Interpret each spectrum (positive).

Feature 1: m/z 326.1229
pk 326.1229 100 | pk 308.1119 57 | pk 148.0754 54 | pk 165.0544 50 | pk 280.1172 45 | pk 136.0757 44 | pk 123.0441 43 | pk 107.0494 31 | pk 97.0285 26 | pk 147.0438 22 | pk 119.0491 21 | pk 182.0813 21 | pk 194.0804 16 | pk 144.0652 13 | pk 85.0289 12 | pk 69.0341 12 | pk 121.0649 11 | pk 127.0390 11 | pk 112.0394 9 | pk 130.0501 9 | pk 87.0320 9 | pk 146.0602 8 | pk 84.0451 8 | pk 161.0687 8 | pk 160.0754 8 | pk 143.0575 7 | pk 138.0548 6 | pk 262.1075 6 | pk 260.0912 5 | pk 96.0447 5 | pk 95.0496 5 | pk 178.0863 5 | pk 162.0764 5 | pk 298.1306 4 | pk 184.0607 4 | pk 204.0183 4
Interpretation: Composition C15H20NO7+; not identified further. RT = 0.3 min.
Assigned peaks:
- 69.0341: C4H5O+
- 84.0451: C4H6NO+
- 85.0289: C4H5O2+
- 95.0496: C6H7O+
- 96.0447: C5H6NO+
- 97.0285: C5H5O2+
- 107.0494: C7H7O+
- 112.0394: C5H6NO2+
- 119.0491: C8H7O+
- 121.0649: C8H9O+
- 123.0441: C7H7O2+
- 127.0390: C6H7O3+
- 130.0501: C5H8NO3+
- 136.0757: C8H10NO+
- 138.0548: C7H8NO2+
- 144.0652: C6H10NO3+
- 146.0602: C9H8NO+
- 147.0438: C9H7O2+
- 148.0754: C9H10NO+
- 160.0754: C10H10NO+
- 162.0764: C6H12NO4+
- 165.0544: C9H9O3+
- 178.0863: C10H12NO2+
- 182.0813: C9H12NO3+
- 184.0607: C8H10NO4+
- 260.0912: C14H14NO4+ (CH6O3 lost)
- 262.1075: C14H16NO4+ (CH2O2 + H2O lost)
- 280.1172: C14H18NO5+ (CH2O2 lost)
- 298.1306: C14H20NO6+ (CO lost)
- 308.1119: C15H18NO6+ (H2O lost)
- 326.1229: C15H20NO7+ precursor

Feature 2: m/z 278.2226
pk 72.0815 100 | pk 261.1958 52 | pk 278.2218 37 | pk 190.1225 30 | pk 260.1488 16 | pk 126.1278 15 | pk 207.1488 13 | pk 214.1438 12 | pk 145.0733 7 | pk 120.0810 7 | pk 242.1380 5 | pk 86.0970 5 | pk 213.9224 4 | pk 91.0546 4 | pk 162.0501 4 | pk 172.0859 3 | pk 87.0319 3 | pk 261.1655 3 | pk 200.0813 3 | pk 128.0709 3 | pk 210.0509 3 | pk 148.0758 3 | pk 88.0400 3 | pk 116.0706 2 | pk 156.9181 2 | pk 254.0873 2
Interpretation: Ion C16H28N3O+, likely [M+H]+ of C16H27N3O; structure open. RT = 0.6 min.
Possible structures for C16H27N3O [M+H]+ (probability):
- NCCCCNCCCCNC(=O)Cc1ccccc1 (in silico), p=0.18
- Cc1ccc(C(=O)NCCCCNCCCCN)cc1 (in silico), p=0.04
- other, p=0.78
Assigned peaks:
- 72.0815: C4H10N+
- 86.0970: C5H12N+
- 120.0810: C8H10N+
- 126.1278: C8H16N+
- 190.1225: C12H16NO+ (C4H12N2 lost)
- 207.1488: C12H19N2O+ (C4H9N lost)
- 261.1958: C16H25N2O+ (NH3 lost)
- 278.2218: C16H28N3O+ precursor

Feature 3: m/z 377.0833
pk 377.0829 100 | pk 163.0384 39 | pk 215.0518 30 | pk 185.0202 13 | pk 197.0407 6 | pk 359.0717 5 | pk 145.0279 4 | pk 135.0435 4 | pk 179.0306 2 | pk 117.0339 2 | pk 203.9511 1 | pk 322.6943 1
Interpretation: No annotation. RT = 0.7 min

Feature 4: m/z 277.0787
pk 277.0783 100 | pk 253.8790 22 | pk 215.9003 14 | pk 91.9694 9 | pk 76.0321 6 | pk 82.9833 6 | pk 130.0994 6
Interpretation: Not annotated. RT = 0.7 min

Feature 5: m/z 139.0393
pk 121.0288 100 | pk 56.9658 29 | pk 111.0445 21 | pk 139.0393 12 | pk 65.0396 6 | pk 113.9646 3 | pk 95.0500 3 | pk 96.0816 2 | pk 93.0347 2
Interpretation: Composition C7H7O3+; not identified further. RT = 0.9 min.
Assigned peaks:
- 65.0396: C5H5+ (C2H2O3 lost)
- 111.0445: C6H7O2+ (CO lost)
- 121.0288: C7H5O2+ (H2O lost)
- 139.0393: C7H7O3+ precursor

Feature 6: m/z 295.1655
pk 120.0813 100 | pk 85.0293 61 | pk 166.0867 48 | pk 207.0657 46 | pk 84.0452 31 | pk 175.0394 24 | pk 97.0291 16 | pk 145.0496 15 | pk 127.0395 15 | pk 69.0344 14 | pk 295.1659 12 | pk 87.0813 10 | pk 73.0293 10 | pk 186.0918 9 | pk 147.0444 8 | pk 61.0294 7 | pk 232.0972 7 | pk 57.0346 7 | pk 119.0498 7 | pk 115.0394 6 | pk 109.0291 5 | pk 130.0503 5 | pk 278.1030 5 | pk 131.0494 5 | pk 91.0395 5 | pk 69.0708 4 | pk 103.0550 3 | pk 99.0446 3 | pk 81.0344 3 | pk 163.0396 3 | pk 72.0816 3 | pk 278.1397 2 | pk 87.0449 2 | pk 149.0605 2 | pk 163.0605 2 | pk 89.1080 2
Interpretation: Formula C15H22N2O4 ([M+H]+), rings plus double bonds: 6. No structure assigned. RT = 0.9 min.
Assigned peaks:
- 57.0346: C3H5O+
- 61.0294: C2H5O2+
- 69.0344: C4H5O+
- 69.0708: C5H9+
- 73.0293: C3H5O2+
- 84.0452: C4H6NO+
- 85.0293: C4H5O2+
- 87.0813: C5H11O+
- 91.0395: C3H7O3+
- 97.0291: C5H5O2+
- 109.0291: C6H5O2+
- 115.0394: C5H7O3+
- 119.0498: C8H7O+
- 120.0813: C8H10N+
- 127.0395: C6H7O3+
- 130.0503: C5H8NO3+
- 131.0494: C9H7O+
- 145.0496: C6H9O4+
- 147.0444: C9H7O2+
- 166.0867: C9H12NO2+
- 186.0918: C12H12NO+
- 207.0657: C11H11O4+ (C4H12N2 lost)
- 232.0972: C13H14NO3+ (C2H9NO lost)
- 295.1659: C15H23N2O4+ precursor

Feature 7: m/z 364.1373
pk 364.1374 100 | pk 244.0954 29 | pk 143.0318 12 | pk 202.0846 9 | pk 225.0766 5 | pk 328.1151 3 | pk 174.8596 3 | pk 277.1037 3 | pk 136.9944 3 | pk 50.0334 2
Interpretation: Ion C16H23NNaO7+, likely [M+Na]+ of C16H23NO7; structure open. RT = 0.9 min.
Possible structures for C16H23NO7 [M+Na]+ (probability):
- COc1cc(C=CCNC(C=O)C(O)C(O)C(O)CO)ccc1O, p=0.30
- COC(=O)C(Cc1ccccc1)NC(C=O)C(O)C(O)C(O)CO (in silico), p=0.09
- other, p=0.61
Assigned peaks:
- 143.0318: C4H8NaO4+
- 202.0846: C10H13NNaO2+
- 225.0766: C11H13O5+
- 244.0954: C12H15NNaO3+
- 364.1374: C16H23NNaO7+ precursor

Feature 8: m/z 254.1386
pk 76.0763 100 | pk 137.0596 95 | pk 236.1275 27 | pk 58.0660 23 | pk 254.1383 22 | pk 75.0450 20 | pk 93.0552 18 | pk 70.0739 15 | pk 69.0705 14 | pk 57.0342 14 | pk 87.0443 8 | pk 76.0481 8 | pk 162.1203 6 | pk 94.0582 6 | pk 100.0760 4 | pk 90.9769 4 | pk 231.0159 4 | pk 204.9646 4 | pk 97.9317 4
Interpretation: Ion C13H20NO4+, likely [M+H]+ of C13H19NO4; structure open. RT = 1.0 min.
Possible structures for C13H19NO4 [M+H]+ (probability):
- COc1cc(CCC(=O)NCCCO)ccc1O (in silico), p=0.20
- other, p=0.80
Assigned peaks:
- 57.0342: C3H5O+
- 58.0660: C3H8N+
- 69.0705: C5H9+
- 75.0450: C3H7O2+
- 76.0763: C3H10NO+
- 87.0443: C4H7O2+
- 93.0552: C3H9O3+
- 100.0760: C5H10NO+
- 137.0596: C8H9O2+
- 236.1275: C13H18NO3+ (H2O lost)
- 254.1383: C13H20NO4+ precursor

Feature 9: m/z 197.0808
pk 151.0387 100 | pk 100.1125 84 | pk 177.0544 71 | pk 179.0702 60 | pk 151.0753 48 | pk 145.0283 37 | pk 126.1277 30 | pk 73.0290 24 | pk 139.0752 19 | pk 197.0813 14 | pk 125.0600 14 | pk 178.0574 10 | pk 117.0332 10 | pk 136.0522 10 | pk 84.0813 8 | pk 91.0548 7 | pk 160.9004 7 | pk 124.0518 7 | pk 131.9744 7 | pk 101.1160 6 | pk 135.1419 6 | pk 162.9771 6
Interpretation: Ion C10H13O4+, likely [M+H]+ of C10H12O4; structure open. RT = 1.0 min.
Possible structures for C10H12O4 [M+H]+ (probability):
- beta-Hydroxypropiovanillone, COc1cc(C(=O)CCO)ccc1O, p=0.43
- other, p=0.57
Assigned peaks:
- 73.0290: C3H5O2+
- 91.0548: C7H7+
- 117.0332: C8H5O+ (C2H8O3 lost)
- 125.0600: C7H9O2+ (C3H4O2 lost)
- 139.0752: C8H11O2+ (C2H2O2 lost)
- 145.0283: C9H5O2+ (CH8O2 lost)
- 151.0387: C8H7O3+ (C2H6O lost)
- 151.0753: C9H11O2+ (CH2O2 lost)
- 179.0702: C10H11O3+ (H2O lost)
- 197.0813: C10H13O4+ precursor

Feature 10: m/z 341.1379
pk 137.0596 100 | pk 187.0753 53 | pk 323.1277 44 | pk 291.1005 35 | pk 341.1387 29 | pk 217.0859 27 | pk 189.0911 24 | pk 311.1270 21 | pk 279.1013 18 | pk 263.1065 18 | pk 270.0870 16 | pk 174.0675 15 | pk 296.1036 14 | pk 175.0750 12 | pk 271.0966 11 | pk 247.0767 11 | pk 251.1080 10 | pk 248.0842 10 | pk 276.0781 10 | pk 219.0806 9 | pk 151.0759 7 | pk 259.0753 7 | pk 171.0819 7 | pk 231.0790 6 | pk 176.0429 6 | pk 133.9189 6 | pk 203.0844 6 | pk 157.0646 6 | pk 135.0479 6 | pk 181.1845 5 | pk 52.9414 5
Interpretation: Composition C20H21O5+; not identified further. RT = 1.1 min.
Assigned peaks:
- 137.0596: C8H9O2+
- 151.0759: C9H11O2+
- 157.0646: C11H9O+
- 171.0819: C12H11O+
- 174.0675: C11H10O2+•
- 175.0750: C11H11O2+
- 187.0753: C12H11O2+
- 189.0911: C12H13O2+
- 217.0859: C13H13O3+
- 219.0806: C16H11O+
- 247.0767: C17H11O2+ (C3H10O3 lost)
- 251.1080: C17H15O2+ (C3H6O3 lost)
- 259.0753: C18H11O2+ (C2H10O3 lost)
- 263.1065: C18H15O2+ (C2H6O3 lost)
- 271.0966: C16H15O4+ (C4H6O lost)
- 279.1013: C18H15O3+ (C2H6O2 lost)
- 296.1036: C18H16O4+•
- 311.1270: C19H19O4+ (CH2O lost)
- 323.1277: C20H19O4+ (H2O lost)
- 341.1387: C20H21O5+ precursor

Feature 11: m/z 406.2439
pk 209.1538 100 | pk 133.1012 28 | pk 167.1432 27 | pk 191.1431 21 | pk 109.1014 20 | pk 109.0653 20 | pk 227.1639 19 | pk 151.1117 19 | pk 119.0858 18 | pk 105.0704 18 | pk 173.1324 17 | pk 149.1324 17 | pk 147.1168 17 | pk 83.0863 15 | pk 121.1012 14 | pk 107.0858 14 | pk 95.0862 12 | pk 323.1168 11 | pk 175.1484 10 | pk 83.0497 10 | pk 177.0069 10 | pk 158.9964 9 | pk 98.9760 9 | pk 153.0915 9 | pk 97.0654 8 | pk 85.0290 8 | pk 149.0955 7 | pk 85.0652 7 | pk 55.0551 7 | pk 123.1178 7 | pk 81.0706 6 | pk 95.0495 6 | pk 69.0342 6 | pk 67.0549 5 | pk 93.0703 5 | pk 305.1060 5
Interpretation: Ion C19H36NO8+, likely [M+NH4]+ of C19H32O8; structure open. Class: Prenol lipids. RT = 1.1 min.
Assigned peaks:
- 55.0551: C4H7+
- 67.0549: C5H7+
- 69.0342: C4H5O+
- 81.0706: C6H9+
- 83.0497: C5H7O+
- 83.0863: C6H11+
- 85.0290: C4H5O2+
- 85.0652: C5H9O+
- 93.0703: C7H9+
- 95.0495: C6H7O+
- 95.0862: C7H11+
- 97.0654: C6H9O+
- 105.0704: C8H9+
- 107.0858: C8H11+
- 109.0653: C7H9O+
- 109.1014: C8H13+
- 119.0858: C9H11+
- 121.1012: C9H13+
- 123.1178: C9H15+
- 133.1012: C10H13+
- 147.1168: C11H15+
- 149.1324: C11H17+
- 151.1117: C10H15O+
- 153.0915: C9H13O2+
- 167.1432: C11H19O+
- 173.1324: C13H17+
- 175.1484: C13H19+
- 191.1431: C13H19O+
- 209.1538: C13H21O2+
- 227.1639: C13H23O3+

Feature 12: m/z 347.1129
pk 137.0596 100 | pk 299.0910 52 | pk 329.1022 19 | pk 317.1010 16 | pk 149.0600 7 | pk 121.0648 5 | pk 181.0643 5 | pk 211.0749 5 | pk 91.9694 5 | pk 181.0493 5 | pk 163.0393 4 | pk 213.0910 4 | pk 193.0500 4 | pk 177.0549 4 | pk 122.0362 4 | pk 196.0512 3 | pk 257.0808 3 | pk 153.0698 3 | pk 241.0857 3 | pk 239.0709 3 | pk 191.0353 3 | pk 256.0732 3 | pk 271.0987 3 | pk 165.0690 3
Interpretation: Composition C18H19O7+; not identified further. RT = 1.3 min.
Assigned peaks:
- 121.0648: C8H9O+
- 137.0596: C8H9O2+
- 149.0600: C9H9O2+
- 163.0393: C9H7O3+
- 181.0493: C9H9O4+
- 181.0643: C13H9O+
- 211.0749: C14H11O2+
- 213.0910: C14H13O2+
- 299.0910: C17H15O5+ (CH4O2 lost)
- 317.1010: C17H17O6+ (CH2O lost)
- 329.1022: C18H17O6+ (H2O lost)

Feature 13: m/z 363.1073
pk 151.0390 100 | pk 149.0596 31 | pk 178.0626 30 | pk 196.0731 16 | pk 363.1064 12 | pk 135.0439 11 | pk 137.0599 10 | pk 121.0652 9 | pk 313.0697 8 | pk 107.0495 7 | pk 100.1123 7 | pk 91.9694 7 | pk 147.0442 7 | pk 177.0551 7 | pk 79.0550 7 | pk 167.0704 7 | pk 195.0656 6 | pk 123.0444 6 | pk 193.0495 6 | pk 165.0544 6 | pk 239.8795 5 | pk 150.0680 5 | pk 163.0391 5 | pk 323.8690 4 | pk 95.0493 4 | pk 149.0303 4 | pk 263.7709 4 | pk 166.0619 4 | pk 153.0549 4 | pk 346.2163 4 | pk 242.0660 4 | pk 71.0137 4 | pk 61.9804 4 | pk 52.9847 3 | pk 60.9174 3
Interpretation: Ion C18H19O8+, likely [M+H]+ of C18H18O8; structure open. RT = 1.6 min.
Possible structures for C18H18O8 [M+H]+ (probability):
- COc1cc(C(=O)C(CO)Oc2ccc(C(=O)O)cc2OC)ccc1O (in silico), p=0.18
- other, p=0.82
Assigned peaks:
- 79.0550: C6H7+
- 95.0493: C6H7O+
- 107.0495: C7H7O+
- 121.0652: C8H9O+
- 123.0444: C7H7O2+
- 135.0439: C8H7O2+
- 137.0599: C8H9O2+
- 147.0442: C9H7O2+
- 149.0596: C9H9O2+
- 151.0390: C8H7O3+
- 163.0391: C9H7O3+
- 165.0544: C9H9O3+
- 167.0704: C9H11O3+
- 177.0551: C10H9O3+
- 178.0626: C10H10O3+•
- 193.0495: C10H9O4+
- 195.0656: C10H11O4+
- 196.0731: C10H12O4+•
- 313.0697: C17H13O6+ (CH6O2 lost)
- 363.1064: C18H19O8+ precursor

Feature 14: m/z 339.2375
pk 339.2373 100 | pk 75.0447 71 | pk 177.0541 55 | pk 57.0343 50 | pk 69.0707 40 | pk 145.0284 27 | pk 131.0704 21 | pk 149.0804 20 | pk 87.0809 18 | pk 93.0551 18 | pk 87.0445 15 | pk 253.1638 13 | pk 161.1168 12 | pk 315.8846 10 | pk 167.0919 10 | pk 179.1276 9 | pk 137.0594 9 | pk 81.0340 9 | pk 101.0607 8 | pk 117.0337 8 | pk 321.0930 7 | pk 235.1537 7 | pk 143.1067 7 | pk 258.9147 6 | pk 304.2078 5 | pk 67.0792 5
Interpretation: Ion C16H35O7+, likely [M+H]+ of C16H34O7; structure open. RT = 1.9 min.
Assigned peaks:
- 57.0343: C3H5O+
- 69.0707: C5H9+
- 75.0447: C3H7O2+
- 81.0340: C5H5O+
- 87.0445: C4H7O2+
- 87.0809: C5H11O+
- 93.0551: C3H9O3+
- 101.0607: C5H9O2+
- 117.0337: C8H5O+
- 131.0704: C6H11O3+
- 137.0594: C8H9O2+
- 143.1067: C8H15O2+
- 149.0804: C6H13O4+
- 161.1168: C8H17O3+
- 167.0919: C6H15O5+
- 179.1276: C8H19O4+
- 235.1537: C11H23O5+
- 253.1638: C11H25O6+ (C5H10O lost)
- 339.2373: C16H35O7+ precursor

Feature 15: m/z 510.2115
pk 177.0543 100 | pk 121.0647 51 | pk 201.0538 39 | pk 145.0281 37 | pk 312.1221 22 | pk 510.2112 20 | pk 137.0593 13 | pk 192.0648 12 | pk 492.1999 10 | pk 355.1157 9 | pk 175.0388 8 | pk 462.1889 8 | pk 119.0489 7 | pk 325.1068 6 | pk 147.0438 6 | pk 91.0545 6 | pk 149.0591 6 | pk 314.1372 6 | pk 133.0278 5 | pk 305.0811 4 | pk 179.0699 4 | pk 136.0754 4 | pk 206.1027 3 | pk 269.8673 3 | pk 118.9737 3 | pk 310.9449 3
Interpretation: Composition C28H32NO8+; not identified further. RT = 2.0 min.
Assigned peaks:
- 91.0545: C7H7+
- 119.0489: C8H7O+
- 121.0647: C8H9O+
- 133.0278: C8H5O2+
- 137.0593: C8H9O2+
- 145.0281: C9H5O2+
- 147.0438: C9H7O2+
- 175.0388: C10H7O3+
- 177.0543: C10H9O3+
- 305.0811: C19H13O4+
- 325.1068: C19H17O5+
- 510.2112: C28H32NO8+ precursor

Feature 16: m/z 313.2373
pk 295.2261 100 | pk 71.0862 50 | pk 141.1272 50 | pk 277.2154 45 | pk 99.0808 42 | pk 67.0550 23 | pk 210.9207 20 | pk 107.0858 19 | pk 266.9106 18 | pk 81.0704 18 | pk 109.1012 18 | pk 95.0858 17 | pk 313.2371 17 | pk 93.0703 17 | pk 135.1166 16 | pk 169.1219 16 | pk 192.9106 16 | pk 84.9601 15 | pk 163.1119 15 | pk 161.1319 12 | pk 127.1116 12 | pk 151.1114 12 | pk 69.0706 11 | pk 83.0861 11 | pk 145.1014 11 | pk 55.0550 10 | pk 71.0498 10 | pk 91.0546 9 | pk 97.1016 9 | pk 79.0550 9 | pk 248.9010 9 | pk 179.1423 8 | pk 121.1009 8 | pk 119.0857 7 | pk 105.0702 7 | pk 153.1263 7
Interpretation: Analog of FA 18:2;O; mass difference +15.9949, +O. So [M+H]+ of C18H32O4. The link is tentative. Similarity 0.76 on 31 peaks. RT = 3.1 min.
Assigned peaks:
- 55.0550: C4H7+
- 67.0550: C5H7+
- 69.0706: C5H9+
- 71.0498: C4H7O+
- 71.0862: C5H11+
- 79.0550: C6H7+
- 81.0704: C6H9+
- 83.0861: C6H11+
- 91.0546: C7H7+
- 93.0703: C7H9+
- 95.0858: C7H11+
- 97.1016: C7H13+
- 99.0808: C6H11O+
- 105.0702: C8H9+
- 107.0858: C8H11+
- 109.1012: C8H13+
- 119.0857: C9H11+
- 121.1009: C9H13+
- 127.1116: C8H15O+
- 135.1166: C10H15+
- 145.1014: C11H13+
- 151.1114: C10H15O+
- 163.1119: C11H15O+
- 169.1219: C10H17O2+
- 277.2154: C18H29O2+ (2 H2O lost)
- 295.2261: C18H31O3+ (H2O lost)
- 313.2371: C18H33O4+ precursor

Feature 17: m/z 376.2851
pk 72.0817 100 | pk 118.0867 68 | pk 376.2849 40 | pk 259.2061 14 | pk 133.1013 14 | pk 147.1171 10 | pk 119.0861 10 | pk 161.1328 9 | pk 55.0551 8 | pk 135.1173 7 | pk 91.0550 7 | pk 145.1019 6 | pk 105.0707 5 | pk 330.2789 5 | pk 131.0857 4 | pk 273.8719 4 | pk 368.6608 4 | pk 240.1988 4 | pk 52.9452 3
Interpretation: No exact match. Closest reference: FA 18:2 amide of norvaline ([M+H]+ 380.3159), shifted by -4.0313 (-H4). Ion C23H38NO3+, neutral C23H37NO3. Probably four fewer hydrogens (two more double bonds or rings); the site is not known. The formula is firmer than the structure. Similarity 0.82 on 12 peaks. RT = 4.1 min.
Assigned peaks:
- 55.0551: C4H7+
- 72.0817: C4H10N+
- 91.0550: C7H7+
- 105.0707: C8H9+
- 118.0867: C5H12NO2+
- 119.0861: C9H11+
- 131.0857: C10H11+
- 133.1013: C10H13+
- 135.1173: C10H15+
- 145.1019: C11H13+
- 147.1171: C11H15+
- 161.1328: C12H17+
- 259.2061: C18H27O+
- 330.2789: C22H36NO+ (CH2O2 lost)
- 376.2849: C23H38NO3+ precursor

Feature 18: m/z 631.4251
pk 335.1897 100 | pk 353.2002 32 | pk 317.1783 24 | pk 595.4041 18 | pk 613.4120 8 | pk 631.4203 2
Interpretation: Ion C34H63O8S+; neutral C34H62O8S, RDBE 4; structure open. RT = 4.5 min.
Assigned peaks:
- 317.1783: C16H29O4S+
- 335.1897: C16H31O5S+
- 353.2002: C16H33O6S+
- 595.4041: C34H59O6S+ (2 H2O lost)
- 613.4120: C34H61O7S+ (H2O lost)
- 631.4203: C34H63O8S+ precursor

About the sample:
Organism: Solanum tuberosum
Mass spectrometer: Orbitrap
Material: tuber skin (periderm)
Extract: methanol with 1% acetic acid
